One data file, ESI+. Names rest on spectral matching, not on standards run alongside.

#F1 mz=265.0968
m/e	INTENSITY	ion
219.092	10.14	C15H11N2+ loss of CH2O2
218.082	14.03
207.087	9.72
206.078	19.80
205.076	47.53	C14H9N2+ loss of C2H4O2
204.061	5.00
203.053	5.62
192.074	5.38
190.062	13.11
179.061	19.31	C12H7N2+ loss of C4H6O2
178.064	22.95	C13H8N+ loss of C3H5NO2
177.055	20.23
176.047	9.95
168.062	9.24
167.058	12.51
166.050	9.09
154.059	13.66
153.059	6.84
152.054	12.14
151.053	38.23	C12H7+
141.051	16.31
140.050	100.00	C10H6N+
139.040	7.90
128.053	6.73
127.055	5.00	C10H7+
115.053	28.66	C9H7+
114.032	12.38
113.037	19.62	C9H5+
91.053	5.20	C7H7+
90.035	7.01	C6H4N+
89.037	14.67	C7H5+
79.054	4.90	C6H7+
77.041	6.91
65.039	10.76	C5H5+
55.016	6.20
53.036	5.67
Annotation?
C16H13N2O2+; most likely C16H12N2O2 as [M+H]+. No structure assigned. Estimated probability 0.97. tR 1.2 min.
Possible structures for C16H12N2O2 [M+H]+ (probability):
Perlolyrine, OCc1ccc(-c2nccc3c2[nH]c2ccccc23)o1 22%
2-(1H-indolizino[8,7-b]indol-2-yl)acetic acid, O=C(O)CC1=Cn2ccc3c4ccccc4nc-3c2C1 7%
[2-(9H-pyrido[3,4-b]indol-1-yl)furan-3-yl]methanol, OCc1ccoc1-c1nccc2c1[nH]c1ccccc12 3%
not listed 68%

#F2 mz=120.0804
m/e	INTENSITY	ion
92.021	3.81
75.004	6.20
73.996	6.46
65.020	9.90
61.998	14.22
54.019	5.31
52.999	11.93
52.014	9.01
52.003	4.62
51.009	100.00
50.001	83.84	C3N+ loss of C5H10
Annotation?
Composition C8H10N+; not identified further. Estimated probability 0.99. tR 1.3 min.

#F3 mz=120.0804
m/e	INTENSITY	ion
91.029	3.61
76.008	5.49
73.993	6.79
65.022	2.02
64.011	12.46
63.926	6.16
63.005	10.39
60.991	2.32
51.009	100.00
50.002	85.89	C3N+ loss of C5H10
Best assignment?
Composition C8H10N+; not identified further. Estimated probability 0.99. tR 1.3 min.

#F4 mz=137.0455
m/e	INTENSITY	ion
66.019	23.24
65.012	90.77	C3HN2+ loss of C2H4N2O
55.029	100.00	C2H3N2+ loss of C3H2N2O
53.040	3.76
Annotation?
C5H5N4O+; most likely C5H4N4O as [M+H]+. No structure assigned. Estimated probability 0.98. tR 0.5 min.
Possible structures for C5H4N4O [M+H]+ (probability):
8H-purin-2-ol, Oc1ncc2c(n1)=NCN=2 12%
Allopurinol, Oc1ncnc2n[nH]cc12 12%
Hypoxanthine, Oc1ncnc2nc[nH]c12 10%
not listed 66%

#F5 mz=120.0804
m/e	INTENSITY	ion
75.002	3.78
73.994	13.06
65.021	3.72
63.005	5.03
61.997	6.37
53.021	3.41
52.014	5.03
51.009	100.00
50.002	44.73	C3N+ loss of C5H10
Best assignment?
Composition C8H10N+; not identified further. Estimated probability 0.99. tR 1.3 min.

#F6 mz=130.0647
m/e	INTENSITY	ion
89.033	5.47
77.031	2.71
76.029	5.31
75.022	11.73
74.013	9.69
65.028	6.22
62.015	5.69
61.007	2.44
52.028	2.82
51.023	100.00	C4H3+ loss of C5H5N
50.015	18.76
Identity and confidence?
Tentative: Quinoline (C9H7N, [M+H]+), c1ccc2ncccc2c1, or a close isomer. tR 1.3 min.

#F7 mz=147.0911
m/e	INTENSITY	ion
132.036	3.92
131.029	3.51
105.022	7.82
104.025	19.86
103.018	2.15
102.024	9.28
94.039	3.63
91.030	6.16	C5H3N2+ loss of C4H8
90.010	4.96
89.017	3.82
78.017	14.56
77.022	74.37
75.002	6.05
74.001	6.43
65.024	5.51
64.017	4.53	C4H2N+ loss of C5H9N
63.006	5.62
53.026	3.11
52.020	4.93
51.011	100.00
50.003	17.92	C3N+ loss of C6H11N
Best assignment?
Composition C9H11N2+; not identified further. Another ion of the same compound would help confirm this. Estimated probability 0.92. tR 0.9 min.

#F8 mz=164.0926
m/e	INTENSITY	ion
120.042	21.67
96.001	11.99
94.039	19.62	C4H4N3+ loss of C3H6N2
92.026	8.55
91.056	26.61
80.050	13.04	C5H6N+ loss of C2H4N4
80.034	24.77
79.027	16.86	C4H3N2+ loss of C3H7N3
78.031	13.40
77.038	22.86
77.013	25.93	C4HN2+ loss of C3H9N3
68.034	37.30
67.029	26.76	C3H3N2+ loss of C4H7N3
66.022	100.00
65.038	16.33
65.011	10.55
55.028	24.08	C2H3N2+
54.035	23.96	C3H4N+
54.020	58.94
53.032	21.35
53.015	13.71
52.033	10.11
52.018	7.79	C3H2N+
50.991	15.27
50.013	21.25
What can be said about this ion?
C7H10N5+; most likely C7H9N5 as [M+H]+. No structure assigned. Estimated probability 0.97. tR 0.6 min.
Possible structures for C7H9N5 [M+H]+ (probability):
6-dimethylaminopurine, CN(C)c1ncnc2nc[nH]c12 25%
not listed 75%

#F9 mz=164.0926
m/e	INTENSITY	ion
120.045	16.92
119.041	7.85
94.039	25.68	C4H4N3+ loss of C3H6N2
93.032	12.02
91.027	7.94
81.035	6.04
80.024	8.41	C3H2N3+ loss of C4H8N2
79.028	43.09	C4H3N2+ loss of C3H7N3
77.012	25.20	C4HN2+ loss of C3H9N3
68.050	28.27	C4H6N+ loss of C3H4N4
67.029	40.31	C3H3N2+ loss of C4H7N3
66.021	100.00
65.012	24.98	C3HN2+ loss of C4H9N3
56.039	3.94
54.030	12.22
54.020	19.38
53.041	6.93
53.013	5.34	C2HN2+
52.019	17.18	C3H2N+
Which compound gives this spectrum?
C7H10N5+; most likely C7H9N5 as [M+H]+. No structure assigned. Estimated probability 0.91. tR 0.6 min.
Possible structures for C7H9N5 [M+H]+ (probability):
6-dimethylaminopurine, CN(C)c1ncnc2nc[nH]c12 49%
N,N-dimethyl-7H-purin-2-amine, CN(C)c1ncc2[nH]cnc2n1 4%
not listed 47%

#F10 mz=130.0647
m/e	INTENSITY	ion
77.035	11.25
76.016	6.11
75.021	5.41
74.015	16.03
73.008	3.03
63.022	15.45	C5H3+ loss of C4H5N
62.016	4.35
52.026	12.55
51.022	100.00	C4H3+ loss of C5H5N
50.014	50.54
Which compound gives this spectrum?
Putatively Quinoline (C9H7N, [M+H]+): c1ccc2ncccc2c1. tR 1.3 min.

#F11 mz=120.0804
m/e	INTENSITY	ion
75.002	4.58
73.997	9.27
63.006	17.72
57.032	3.88
52.014	7.07
51.009	100.00
50.002	49.66	C3N+ loss of C5H10
Identity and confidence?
Composition C8H10N+; not identified further. Estimated probability 0.99. tR 1.3 min.

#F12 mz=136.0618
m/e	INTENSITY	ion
93.056	70.36
66.019	29.59
65.012	100.00	C3HN2+ loss of C2H5N3
55.028	97.56	C2H3N2+ loss of C3H3N3
53.013	33.86	C2HN2+ loss of C3H5N3
50.014	59.72
What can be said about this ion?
Composition C5H6N5+; not identified further. Estimated probability 0.99. tR 1.1 min.

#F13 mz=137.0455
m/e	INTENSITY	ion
66.021	12.68
65.012	48.97	C3HN2+ loss of C2H4N2O
56.012	16.00	C2H2NO+ loss of C3H3N3
55.028	100.00	C2H3N2+ loss of C3H2N2O
53.012	23.40	C2HN2+ loss of C3H4N2O
51.013	7.82
Identity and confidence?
C5H5N4O+; most likely C5H4N4O as [M+H]+. No structure assigned. Estimated probability 0.97. tR 0.5 min.
Possible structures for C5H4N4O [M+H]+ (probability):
Allopurinol, Oc1ncnc2n[nH]cc12 30%
Hypoxanthine, Oc1ncnc2nc[nH]c12 17%
8H-purin-2-ol, Oc1ncc2c(n1)=NCN=2 15%
(5-formyl-2H-imidazol-4-yl)cyanamide, N#CNC1=NCN=C1C=O 14%
not listed 24%

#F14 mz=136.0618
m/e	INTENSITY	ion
82.039	3.68
78.015	37.50
67.026	36.84
66.016	11.16
65.014	100.00	C3HN2+ loss of C2H5N3
55.028	12.24	C2H3N2+ loss of C3H3N3
51.023	24.73
Which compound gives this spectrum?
Composition C5H6N5+; not identified further. Estimated probability 1.00. tR 0.5 min.

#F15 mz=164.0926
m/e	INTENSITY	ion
121.049	8.56
116.048	12.02
107.034	3.11
95.062	8.02
94.041	6.44	C4H4N3+ loss of C3H6N2
93.030	18.92
82.049	8.11
80.049	3.32
79.029	17.88	C4H3N2+ loss of C3H7N3
77.035	15.77
69.045	9.31	C3H5N2+ loss of C4H5N3
68.037	8.65
67.028	33.06	C3H3N2+ loss of C4H7N3
66.020	100.00
65.012	19.92	C3HN2+ loss of C4H9N3
55.041	9.20
54.032	19.59	C3H4N+
54.022	19.51
53.038	31.01	C4H5+
53.014	29.05	C2HN2+
52.016	30.52	C3H2N+
51.023	3.54
Annotation?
C7H10N5+; most likely C7H9N5 as [M+H]+. No structure assigned. Estimated probability 0.96. tR 0.6 min.
Possible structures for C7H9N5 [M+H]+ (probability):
6-dimethylaminopurine, CN(C)c1ncnc2nc[nH]c12 44%
N,N-dimethylpurin-4-amine, CN(C)C12N=CN=CC1=NC=N2 5%
not listed 51%

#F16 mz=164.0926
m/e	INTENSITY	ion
121.045	9.91
120.037	16.78
119.029	19.30
105.028	9.35
97.063	16.16
93.026	7.76
92.031	14.49
81.043	9.60	C4H5N2+ loss of C3H5N3
81.028	6.72
80.023	8.04	C3H2N3+ loss of C4H8N2
79.029	24.11	C4H3N2+ loss of C3H7N3
76.018	9.63
68.047	6.46
68.036	9.95
67.028	11.83	C3H3N2+ loss of C4H7N3
66.049	6.18
66.020	100.00
65.011	37.11
57.045	19.79	C2H5N2+
56.048	12.11	C3H6N+
55.934	21.02
55.039	19.09
54.024	13.93
54.009	12.12
53.013	10.14	C2HN2+
52.020	15.27
Identity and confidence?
C7H10N5+; most likely C7H9N5 as [M+H]+. No structure assigned. Estimated probability 0.93. tR 0.6 min.
Possible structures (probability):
6-dimethylaminopurine, CN(C)c1ncnc2nc[nH]c12 as [M+H]+ 34%
3,9-dimethyladenine, Cn1cnc2c(N)nc[n+](C)c21 as [M]+ 9%
3-ethyl-[1,2,4]triazolo[4,3-b]pyridazin-8-amine, CCc1nnc2c(N)ccnn12 as [M+H]+ 3%
not listed 54%

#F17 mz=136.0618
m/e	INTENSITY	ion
66.019	20.98
65.013	100.00	C3HN2+ loss of C2H5N3
55.029	6.29	C2H3N2+ loss of C3H3N3
53.036	19.81
53.011	11.56
51.012	6.37
50.012	5.39
Best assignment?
Composition C5H6N5+; not identified further. Estimated probability 0.99. tR 0.5 min.

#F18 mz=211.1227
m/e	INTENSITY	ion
181.075	16.74	C12H9N2+ loss of C2H6
179.081	3.50
179.063	7.28
155.067	15.22
154.064	83.30	C11H8N+ loss of C3H7N
153.053	11.71
140.050	39.18	C10H6N+ loss of C4H9N
132.066	6.63
131.072	4.60
129.067	6.68
129.052	15.78
128.055	55.03
127.053	100.00	C10H7+ loss of C4H8N2
125.038	5.61
117.055	5.05
116.052	8.31
115.054	38.72	C9H7+ loss of C5H8N2
114.045	10.57
113.037	8.61	C9H5+ loss of C5H10N2
103.047	4.86
102.043	10.60
101.038	18.46	C8H5+
90.039	3.90
89.038	22.13	C7H5+
88.030	7.48
87.023	6.16
78.043	21.98
77.039	33.40	C6H5+
75.021	11.05
74.012	4.56
65.037	14.05	C5H5+
63.022	8.62	C5H3+
56.048	7.56	C3H6N+
55.933	3.91
52.016	4.79
51.024	8.15	C4H3+
What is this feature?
C14H15N2+; most likely C14H14N2 as [M+H]+. No structure assigned. Estimated probability 0.95. tR 1.3 min.
Possible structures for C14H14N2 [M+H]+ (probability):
1-propyl-9H-pyrido[3,4-b]indole, CCCc1nccc2c1[nH]c1ccccc12 41%
not listed 59%

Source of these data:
Source: Antarctic bacteria
Instrument: Agilent QTOF
Treatment: lipopolysaccharide (LPS)
Medium: M2
Study: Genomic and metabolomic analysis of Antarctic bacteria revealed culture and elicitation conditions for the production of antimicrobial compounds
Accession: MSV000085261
